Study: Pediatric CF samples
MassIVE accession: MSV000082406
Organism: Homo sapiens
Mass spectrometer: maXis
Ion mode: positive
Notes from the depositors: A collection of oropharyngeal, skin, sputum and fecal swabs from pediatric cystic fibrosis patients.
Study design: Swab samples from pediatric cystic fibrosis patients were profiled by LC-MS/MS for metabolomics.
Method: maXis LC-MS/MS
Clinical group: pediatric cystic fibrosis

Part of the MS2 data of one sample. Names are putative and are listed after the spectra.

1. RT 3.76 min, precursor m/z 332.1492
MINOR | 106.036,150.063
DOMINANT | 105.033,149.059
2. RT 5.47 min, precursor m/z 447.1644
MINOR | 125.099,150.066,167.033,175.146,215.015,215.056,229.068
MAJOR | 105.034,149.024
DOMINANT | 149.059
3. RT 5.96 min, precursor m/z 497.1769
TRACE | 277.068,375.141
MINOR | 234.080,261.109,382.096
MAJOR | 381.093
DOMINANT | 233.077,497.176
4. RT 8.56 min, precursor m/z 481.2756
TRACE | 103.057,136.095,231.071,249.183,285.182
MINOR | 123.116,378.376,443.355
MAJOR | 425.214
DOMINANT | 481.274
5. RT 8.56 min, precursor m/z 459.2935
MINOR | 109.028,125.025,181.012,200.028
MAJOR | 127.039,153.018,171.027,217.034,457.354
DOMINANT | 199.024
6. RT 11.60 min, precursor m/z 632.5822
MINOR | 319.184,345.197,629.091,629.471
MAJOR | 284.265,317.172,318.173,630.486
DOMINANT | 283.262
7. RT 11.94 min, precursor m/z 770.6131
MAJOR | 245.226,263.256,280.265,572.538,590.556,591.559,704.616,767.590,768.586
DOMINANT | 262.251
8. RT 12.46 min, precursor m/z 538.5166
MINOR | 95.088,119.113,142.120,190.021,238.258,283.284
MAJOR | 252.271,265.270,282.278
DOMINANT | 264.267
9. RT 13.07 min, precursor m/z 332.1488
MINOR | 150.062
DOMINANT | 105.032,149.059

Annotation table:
1 (332.1492): Best structure, with high confidence: Diethylene glycol dibenzoate, O=C(OCCOCCOC(=O)c1ccccc1)c1ccccc1 (C18H18O5, [M+NH4]+). Likely class: Benzene and substituted derivatives.
Fragment ions: m/z 105.033 C7H5O+ benzoyl; m/z 149.059 C9H9O2+
Candidates for C18H18O5 [M+NH4]+, with the chance of each: Diethylene glycol dibenzoate, O=C(OCCOCCOC(=O)c1ccccc1)c1ccccc1 0.94; other 0.06
2 (447.1644): Composition C23H27O9+; not identified further. This ion alone may not settle the call.
Fragment ions: m/z 105.034 C7H5O+; m/z 149.024 C8H5O3+; m/z 149.059 C9H9O2+; m/z 167.033 C8H7O4+
3 (497.1769): Likely formula C25H30O9 ([M+Na]+, ion C25H30NaO9+). Likely class: Benzene and substituted derivatives.
Fragment ions: m/z 233.077 C11H14NaO4+; m/z 261.109 C13H18NaO4+; m/z 277.068 C12H14NaO6+; m/z 375.141 C18H24NaO7+; m/z 381.093 C19H18NaO7+; m/z 497.176 C25H30NaO9+ precursor
4 (481.2756): Likely formula C24H42O8 ([M+Na]+, ion C24H42NaO8+). This ion alone may not settle the call.
Fragment ions: m/z 123.116 C9H15+; m/z 249.183 C16H25O2+; m/z 285.182 C17H26NaO2+; m/z 425.214 C20H34NaO8+; m/z 481.274 C24H42NaO8+ precursor
5 (459.2935): Likely formula C24H42O8 ([M+H]+, ion C24H43O8+).
Fragment ions: m/z 109.028 C6H5O2+; m/z 127.039 C6H7O3+; m/z 153.018 C7H5O4+; m/z 181.012 C8H5O5+; m/z 199.024 C8H7O6+; m/z 217.034 C8H9O7+
Candidates for C24H42O8 [M+H]+, with the chance of each: tetrabutyl butane-1,2,3,4-tetracarboxylate, CCCCOC(=O)CC(C(=O)OCCCC)C(CC(=O)OCCCC)C(=O)OCCCC 0.09; tetrakis(2-methylpropyl) butane-1,2,3,4-tetracarboxylate, CC(C)COC(=O)CC(C(=O)OCC(C)C)C(CC(=O)OCC(C)C)C(=O)OCC(C)C 0.04; other 0.87
6 (632.5822): Likely formula C37H74O6 ([M+NH4]+, ion C37H78NO6+).
Fragment ions: m/z 283.262 C18H35O2+
Candidates for C37H74O6 [M+NH4]+, with the chance of each: CCCCCCCCCCCCCCCC(=O)OCCOCCOCCOCCOCCCCCCCCCCCCC 0.50; other 0.50
7 (770.6131): Lipid HexCer 38:2;O3 (C44H83NO9, [M+H]+); chains and positions are not fixed.
Fragment ions: m/z 245.226 C18H29+; m/z 262.251 C18H32N+; m/z 572.538 C38H70NO2+
8 (538.5166): Head-group and chain ions give ceramide: Cer 18:1;O2/16:0, C34H67NO3, [M+H]+.
Fragment ions: m/z 264.267 C18H34N+; m/z 282.278 C18H36NO+
9 (332.1488): Best structure, with high confidence: Diethylene glycol dibenzoate, O=C(OCCOCCOC(=O)c1ccccc1)c1ccccc1 (C18H18O5, [M+NH4]+).
Fragment ions: m/z 105.032 C7H5O+ benzoyl; m/z 149.059 C9H9O2+
Candidates for C18H18O5 [M+NH4]+, with the chance of each: Diethylene glycol dibenzoate, O=C(OCCOCCOC(=O)c1ccccc1)c1ccccc1 0.96; other 0.04
